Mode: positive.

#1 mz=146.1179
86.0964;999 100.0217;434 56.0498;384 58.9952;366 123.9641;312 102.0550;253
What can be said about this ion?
The ion is C7H16NO2+. Observed at 6.6 min. Collision energy 57.
Assigned peaks: 102.0550: C4H8NO2+; 86.0964: C5H12N+; 56.0498: C3H6N+

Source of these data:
Species named by the depositors: Eggerthella lenta
Mass spectrometer: Thermo Q Exactive HF hybrid Orbitrap
Run details: strain: c; arg group: HR; time: 44; sample: HR_c_TP3i_2; chromatography: HILIC; ACQUITY UPLC BEH Amide (150 x 2.1mm,1.7um)
Study: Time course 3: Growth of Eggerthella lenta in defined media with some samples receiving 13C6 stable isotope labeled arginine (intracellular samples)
